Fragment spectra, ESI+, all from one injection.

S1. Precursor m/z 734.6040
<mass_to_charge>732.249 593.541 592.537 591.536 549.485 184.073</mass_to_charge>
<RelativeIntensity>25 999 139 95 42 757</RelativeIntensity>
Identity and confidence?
Lipid: PC O-33:0 (C41H84NO7P, [M+H]+). Sum composition; the individual chains are not resolved. RT = 7.0 min.
Peak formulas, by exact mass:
184.073 C5H15NO4P+
591.536 C38H71O4+

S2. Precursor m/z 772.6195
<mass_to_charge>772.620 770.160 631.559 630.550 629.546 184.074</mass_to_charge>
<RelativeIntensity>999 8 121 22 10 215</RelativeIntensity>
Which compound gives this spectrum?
[M+H]+ of PC O-36:2, C44H86NO7P (rule-based lipid annotation). Sum composition; the individual chains are not resolved. RT = 7.1 min.
Peak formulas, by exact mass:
184.074 C5H15NO4P+
772.620 C44H87NO7P+ precursor

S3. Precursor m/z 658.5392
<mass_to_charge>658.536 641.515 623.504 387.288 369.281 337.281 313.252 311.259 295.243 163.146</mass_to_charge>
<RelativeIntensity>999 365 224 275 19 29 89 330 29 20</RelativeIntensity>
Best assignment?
diacylglycerol; DG 16:1_22:5; C41H68O5; [M+NH4]+. Double-bond positions are not determined. RT = 7.1 min.
Peak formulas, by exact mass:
295.243 C22H31+
311.259 C19H35O3+
313.252 C22H33O+
369.281 C25H37O2+
387.288 C25H39O3+
623.504 C41H67O4+ (H2O + NH3 lost)
641.515 C41H69O5+ (NH3 lost)
658.536 C41H72NO5+ precursor

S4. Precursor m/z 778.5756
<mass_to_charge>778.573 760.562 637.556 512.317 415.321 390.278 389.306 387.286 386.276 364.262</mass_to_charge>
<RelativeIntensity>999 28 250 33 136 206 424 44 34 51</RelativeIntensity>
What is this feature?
C45H81NO7P+; most likely C45H80NO7P as [M+H]+. No structure assigned. Likely class: Glycerophospholipids. RT = 7.1 min.
Peak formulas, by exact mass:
387.286 C25H39O3+
389.306 C25H41O3+
415.321 C27H43O3+
512.317 C27H47NO6P+
637.556 C43H73O3+
760.562 C45H79NO6P+ (H2O lost)
778.573 C45H81NO7P+ precursor

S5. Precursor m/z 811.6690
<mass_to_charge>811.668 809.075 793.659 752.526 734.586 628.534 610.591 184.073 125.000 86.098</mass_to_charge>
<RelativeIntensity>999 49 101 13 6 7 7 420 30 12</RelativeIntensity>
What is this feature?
[M+H]+ of SM 42:3;O2, C47H91N2O6P (rule-based lipid annotation). RT = 7.2 min.
Peak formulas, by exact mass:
125.000 C2H6O4P+
184.073 C5H15NO4P+
793.659 C47H90N2O5P+ (H2O lost)
811.668 C47H92N2O6P+ precursor

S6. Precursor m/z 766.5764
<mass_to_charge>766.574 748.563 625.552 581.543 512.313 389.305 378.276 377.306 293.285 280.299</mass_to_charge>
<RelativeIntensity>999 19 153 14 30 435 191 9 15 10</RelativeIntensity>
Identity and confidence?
Ion formula C44H81NO7P+; adduct and structure open. Likely class: Glycerophospholipids. RT = 7.3 min.
Peak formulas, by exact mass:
389.305 C25H41O3+
512.313 C27H47NO6P+
625.552 C42H73O3+
748.563 C44H79NO6P+ (H2O lost)
766.574 C44H81NO7P+ precursor

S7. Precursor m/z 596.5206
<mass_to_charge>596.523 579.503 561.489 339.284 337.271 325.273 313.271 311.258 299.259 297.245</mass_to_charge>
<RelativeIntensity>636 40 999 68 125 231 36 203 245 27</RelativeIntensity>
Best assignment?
C36H70NO5+; most likely C36H66O5 as [M+NH4]+. No structure assigned. RT = 7.3 min.
Peak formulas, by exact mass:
299.259 C18H35O3+
311.258 C19H35O3+
325.273 C20H37O3+
337.271 C21H37O3+
561.489 C36H65O4+ (H2O + NH3 lost)
596.523 C36H70NO5+ precursor

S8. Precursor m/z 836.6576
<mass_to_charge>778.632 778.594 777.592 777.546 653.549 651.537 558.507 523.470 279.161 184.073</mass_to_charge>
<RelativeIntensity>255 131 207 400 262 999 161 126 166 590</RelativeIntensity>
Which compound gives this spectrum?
The ion is best explained as C49H91NO7P+. RT = 7.3 min.
Peak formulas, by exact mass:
184.073 C5H15NO4P+
279.161 C19H21NO+•
523.470 C33H63O4+

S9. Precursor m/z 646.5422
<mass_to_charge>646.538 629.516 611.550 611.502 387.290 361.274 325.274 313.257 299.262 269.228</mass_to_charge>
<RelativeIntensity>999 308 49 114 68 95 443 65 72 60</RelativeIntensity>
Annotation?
Level 3: DG 17:1_20:4 | C40H68O5 | [M+NH4]+. Double-bond positions are not determined. RT = 7.4 min.
Peak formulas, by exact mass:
269.228 C20H29+
299.262 C21H33N+•
325.274 C20H37O3+
361.274 C23H37O3+
387.290 C25H39O3+
611.502 C40H67O4+ (H2O + NH3 lost)
629.516 C40H69O5+ (NH3 lost)
646.538 C40H72NO5+ precursor

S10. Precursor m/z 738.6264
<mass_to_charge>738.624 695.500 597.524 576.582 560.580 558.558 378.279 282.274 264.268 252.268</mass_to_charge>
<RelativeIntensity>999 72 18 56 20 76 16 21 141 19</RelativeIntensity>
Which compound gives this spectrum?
C44H84NO7+; most likely C44H85NO8 as [M+H-H2O]+. No structure assigned. RT = 7.4 min.
Peak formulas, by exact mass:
252.268 C17H34N+
264.268 C18H34N+
378.279 C26H36NO+
558.558 C38H72NO+
560.580 C38H74NO+
738.624 C44H84NO7+ precursor

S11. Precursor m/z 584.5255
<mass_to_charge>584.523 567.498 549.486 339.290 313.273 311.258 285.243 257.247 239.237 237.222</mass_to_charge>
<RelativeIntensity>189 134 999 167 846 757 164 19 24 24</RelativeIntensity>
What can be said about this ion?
Level 3: DG 16:0_16:1 | C35H66O5 | [M+NH4]+. RT = 7.4 min.
Peak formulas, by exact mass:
285.243 C17H33O3+
311.258 C19H35O3+
313.273 C19H37O3+
339.290 C21H39O3+
549.486 C35H65O4+ (H2O + NH3 lost)
567.498 C35H67O5+ (NH3 lost)
584.523 C35H70NO5+ precursor

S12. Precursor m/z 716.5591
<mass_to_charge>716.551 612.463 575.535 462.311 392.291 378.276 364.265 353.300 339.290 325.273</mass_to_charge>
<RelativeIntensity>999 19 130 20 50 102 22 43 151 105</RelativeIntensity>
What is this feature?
Level 3: C40H78NO7P | [M+H]+ | PE O-35:2 or isomer. Only the total of carbons and double bonds is known. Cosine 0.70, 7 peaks. RT = 7.4 min.
Peak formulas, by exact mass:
325.273 C20H37O3+
339.290 C21H39O3+
378.276 C19H41NO4P+
716.551 C40H79NO7P+ precursor

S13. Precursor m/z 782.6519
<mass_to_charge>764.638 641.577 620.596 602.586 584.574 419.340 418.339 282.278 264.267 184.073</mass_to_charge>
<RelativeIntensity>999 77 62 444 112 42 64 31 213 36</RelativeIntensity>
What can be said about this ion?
C46H88NO8+; most likely C46H87NO8 as [M+H]+. No structure assigned. RT = 7.4 min.
Peak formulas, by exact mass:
264.267 C18H34N+
584.574 C40H74NO+
602.586 C40H76NO2+
620.596 C40H78NO3+
764.638 C46H86NO7+ (H2O lost)

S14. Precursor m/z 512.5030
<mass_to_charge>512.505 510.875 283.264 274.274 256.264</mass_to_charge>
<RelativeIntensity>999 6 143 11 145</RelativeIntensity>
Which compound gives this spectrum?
Ion formula C32H66NO3+; adduct and structure open. Likely class: Fatty Acyls. RT = 7.5 min.
Peak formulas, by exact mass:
256.264 C16H34NO+
274.274 C16H36NO2+
283.264 C18H35O2+
512.505 C32H66NO3+ precursor

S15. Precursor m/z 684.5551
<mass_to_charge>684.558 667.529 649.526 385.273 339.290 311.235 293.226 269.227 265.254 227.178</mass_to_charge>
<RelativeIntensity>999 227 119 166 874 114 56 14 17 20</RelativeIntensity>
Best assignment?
C43H74NO5+; most likely C43H70O5 as [M+NH4]+. No structure assigned. RT = 7.5 min.
Peak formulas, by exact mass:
293.226 C22H29+
311.235 C22H31O+
339.290 C21H39O3+
385.273 C25H37O3+
667.529 C43H71O5+ (NH3 lost)
684.558 C43H74NO5+ precursor

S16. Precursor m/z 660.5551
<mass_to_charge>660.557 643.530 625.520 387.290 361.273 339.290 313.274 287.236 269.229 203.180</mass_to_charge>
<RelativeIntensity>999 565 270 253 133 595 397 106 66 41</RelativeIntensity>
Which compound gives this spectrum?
Level 3: DG 38:5 | C41H70O5 | [M+NH4]+. RT = 7.6 min.
Peak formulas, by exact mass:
203.180 C15H23+
287.236 C20H31O+
313.274 C19H37O3+
339.290 C21H39O3+
361.273 C23H37O3+
387.290 C25H39O3+
625.520 C41H69O4+ (H2O + NH3 lost)
643.530 C41H71O5+ (NH3 lost)
660.557 C41H74NO5+ precursor

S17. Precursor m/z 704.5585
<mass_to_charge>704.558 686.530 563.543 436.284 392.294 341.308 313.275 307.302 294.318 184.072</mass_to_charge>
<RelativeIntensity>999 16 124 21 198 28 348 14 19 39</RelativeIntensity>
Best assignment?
Ion formula C39H79NO7P+; adduct and structure open. RT = 7.6 min.
Peak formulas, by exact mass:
184.072 C5H15NO4P+
294.318 C20H40N+
313.275 C19H37O3+
392.294 C20H43NO4P+
436.284 C21H43NO6P+
563.543 C37H71O3+
704.558 C39H79NO7P+ precursor

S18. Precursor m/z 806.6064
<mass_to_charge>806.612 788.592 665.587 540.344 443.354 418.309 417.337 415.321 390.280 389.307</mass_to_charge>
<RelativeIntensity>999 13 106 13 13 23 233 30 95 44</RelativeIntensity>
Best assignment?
C47H85NO7P+; most likely C47H84NO7P as [M+H]+. No structure assigned. RT = 7.6 min.
Peak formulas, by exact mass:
415.321 C27H43O3+
417.337 C27H45O3+
443.354 C29H47O3+
540.344 C29H51NO6P+
665.587 C45H77O3+
788.592 C47H83NO6P+ (H2O lost)
806.612 C47H85NO7P+ precursor

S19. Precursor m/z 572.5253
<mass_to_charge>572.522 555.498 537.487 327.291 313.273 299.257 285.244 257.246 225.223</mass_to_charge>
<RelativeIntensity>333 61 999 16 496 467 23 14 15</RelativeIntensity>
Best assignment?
Fragments are those of a diacylglycerol. Mass fits DG 15:0_16:0, C34H66O5, as [M+NH4]+. The spectrum gives chain length, not branching or attachment site. RT = 7.6 min.
Peak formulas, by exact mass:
299.257 C18H35O3+
313.273 C19H37O3+
537.487 C34H65O4+ (H2O + NH3 lost)
555.498 C34H67O5+ (NH3 lost)
572.522 C34H70NO5+ precursor

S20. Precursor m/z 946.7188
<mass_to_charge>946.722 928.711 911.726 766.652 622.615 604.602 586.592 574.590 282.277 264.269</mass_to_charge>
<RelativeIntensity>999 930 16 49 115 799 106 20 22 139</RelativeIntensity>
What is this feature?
C52H100NO13+; most likely C52H99NO13 as [M+H]+. No structure assigned. Likely class: Sphingolipids. RT = 7.6 min.
Peak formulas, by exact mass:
264.269 C18H34N+
586.592 C40H76NO+
604.602 C40H78NO2+
622.615 C40H80NO3+
766.652 C46H88NO7+
928.711 C52H98NO12+ (H2O lost)
946.722 C52H100NO13+ precursor

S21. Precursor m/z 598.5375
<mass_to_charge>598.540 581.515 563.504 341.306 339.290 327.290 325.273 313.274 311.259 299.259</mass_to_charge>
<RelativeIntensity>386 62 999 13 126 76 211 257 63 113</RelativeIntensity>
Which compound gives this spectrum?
C36H72NO5+; most likely C36H68O5 as [M+NH4]+. No structure assigned. Likely class: Glycerolipids. RT = 7.7 min.
Peak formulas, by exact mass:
299.259 C18H35O3+
311.259 C19H35O3+
313.274 C19H37O3+
325.273 C20H37O3+
327.290 C20H39O3+
339.290 C21H39O3+
563.504 C36H67O4+ (H2O + NH3 lost)
581.515 C36H69O5+ (NH3 lost)
598.540 C36H72NO5+ precursor

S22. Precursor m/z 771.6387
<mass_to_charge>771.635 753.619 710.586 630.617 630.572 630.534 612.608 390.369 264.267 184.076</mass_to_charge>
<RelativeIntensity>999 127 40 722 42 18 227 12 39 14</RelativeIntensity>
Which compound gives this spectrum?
C44H88N2O6P+; most likely C44H87N2O6P as [M+H]+. No structure assigned. RT = 7.7 min.
Peak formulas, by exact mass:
264.267 C18H34N+
612.608 C42H78NO+
630.617 C42H80NO2+
710.586 C42H81NO5P+ (C2H7NO lost)
771.635 C44H88N2O6P+ precursor

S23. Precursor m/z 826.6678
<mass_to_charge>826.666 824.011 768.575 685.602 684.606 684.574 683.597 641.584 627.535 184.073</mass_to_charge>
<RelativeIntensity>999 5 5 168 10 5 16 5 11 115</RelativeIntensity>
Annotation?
Lipid: PC O-40:3 (C48H92NO7P, [M+H]+). RT = 7.7 min.
Peak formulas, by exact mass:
184.073 C5H15NO4P+
683.597 C45H79O4+
684.606 C41H83NO4P+
826.666 C48H93NO7P+ precursor

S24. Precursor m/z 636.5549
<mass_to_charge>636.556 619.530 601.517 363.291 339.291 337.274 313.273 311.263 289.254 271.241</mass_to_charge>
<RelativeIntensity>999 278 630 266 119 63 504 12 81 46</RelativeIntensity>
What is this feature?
Lipid: DG 16:0_20:3 (C39H70O5, [M+NH4]+). RT = 7.8 min.
Peak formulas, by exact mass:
271.241 C20H31+
289.254 C20H33O+
313.273 C19H37O3+
337.274 C21H37O3+
339.291 C21H39O3+
363.291 C23H39O3+
601.517 C39H69O4+ (H2O + NH3 lost)
619.530 C39H71O5+ (NH3 lost)
636.556 C39H74NO5+ precursor

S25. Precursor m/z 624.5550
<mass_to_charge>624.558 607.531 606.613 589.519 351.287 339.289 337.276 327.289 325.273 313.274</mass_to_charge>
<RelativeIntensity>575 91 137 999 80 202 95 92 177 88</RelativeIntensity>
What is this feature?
DG 35:2, C38H70O5, [M+NH4]+; diacylglycerol by its class-specific fragments. RT = 7.8 min.
Peak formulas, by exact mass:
313.274 C19H37O3+
325.273 C20H37O3+
327.289 C20H39O3+
339.289 C21H39O3+
351.287 C22H39O3+
589.519 C38H69O4+ (H2O + NH3 lost)
607.531 C38H71O5+ (NH3 lost)
624.558 C38H74NO5+ precursor

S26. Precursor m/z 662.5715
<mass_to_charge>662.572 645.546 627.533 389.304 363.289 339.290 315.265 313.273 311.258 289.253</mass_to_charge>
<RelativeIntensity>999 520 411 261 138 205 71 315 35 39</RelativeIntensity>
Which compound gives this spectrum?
Fragments are those of a diacylglycerol. Mass fits DG 38:4, C41H72O5, as [M+NH4]+. Only the total of carbons and double bonds is known. RT = 7.8 min.
Peak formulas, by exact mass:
289.253 C20H33O+
311.258 C19H35O3+
313.273 C19H37O3+
339.290 C21H39O3+
363.289 C23H39O3+
389.304 C25H41O3+
627.533 C41H71O4+ (H2O + NH3 lost)
645.546 C41H73O5+ (NH3 lost)
662.572 C41H76NO5+ precursor

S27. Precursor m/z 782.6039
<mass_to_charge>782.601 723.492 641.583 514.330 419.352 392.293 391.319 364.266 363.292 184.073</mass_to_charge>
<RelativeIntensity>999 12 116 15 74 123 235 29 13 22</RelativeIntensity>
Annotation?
Ion formula C45H85NO7P+; adduct and structure open. RT = 7.9 min.
Peak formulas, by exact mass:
184.073 C5H15NO4P+
364.266 C25H34NO+
391.319 C25H43O3+
419.352 C27H47O3+
514.330 C27H49NO6P+
641.583 C43H77O3+
782.601 C45H85NO7P+ precursor

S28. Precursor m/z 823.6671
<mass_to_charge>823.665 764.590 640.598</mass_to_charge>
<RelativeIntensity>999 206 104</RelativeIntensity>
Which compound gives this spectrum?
Lipid SM 41:1;O2 (C46H93N2O6P, [M+Na]+); chains and positions are not fixed. RT = 7.9 min.
Peak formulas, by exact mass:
764.590 C43H84NNaO6P+ (C3H9N lost)
823.665 C46H93N2NaO6P+ precursor

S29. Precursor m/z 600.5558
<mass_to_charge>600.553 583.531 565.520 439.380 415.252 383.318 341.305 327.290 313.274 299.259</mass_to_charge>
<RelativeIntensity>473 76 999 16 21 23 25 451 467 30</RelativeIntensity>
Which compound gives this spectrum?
Head-group and chain ions give diacylglycerol: DG 16:0_17:0, C36H70O5, [M+NH4]+. RT = 8.0 min.
Peak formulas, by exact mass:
313.274 C19H37O3+
327.290 C20H39O3+
565.520 C36H69O4+ (H2O + NH3 lost)
583.531 C36H71O5+ (NH3 lost)
600.553 C36H74NO5+ precursor

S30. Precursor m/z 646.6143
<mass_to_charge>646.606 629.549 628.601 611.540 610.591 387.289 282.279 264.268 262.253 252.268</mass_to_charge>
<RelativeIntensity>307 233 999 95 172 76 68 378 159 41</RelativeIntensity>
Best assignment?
Level 3: Cer 42:3;O2 | C42H79NO3 | [M+H]+. RT = 8.1 min.
Peak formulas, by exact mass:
252.268 C17H34N+
262.253 C18H32N+
264.268 C18H34N+
282.279 C18H36NO+
610.591 C42H76NO+ (2 H2O lost)
628.601 C42H78NO2+ (H2O lost)
646.606 C42H80NO3+ precursor

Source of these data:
Organism: Mus musculus
Treatment: adipocyte conditioned medium, BSA
Material: macrophages
Method: QTOF positive mode
Genotype: wild type
Title: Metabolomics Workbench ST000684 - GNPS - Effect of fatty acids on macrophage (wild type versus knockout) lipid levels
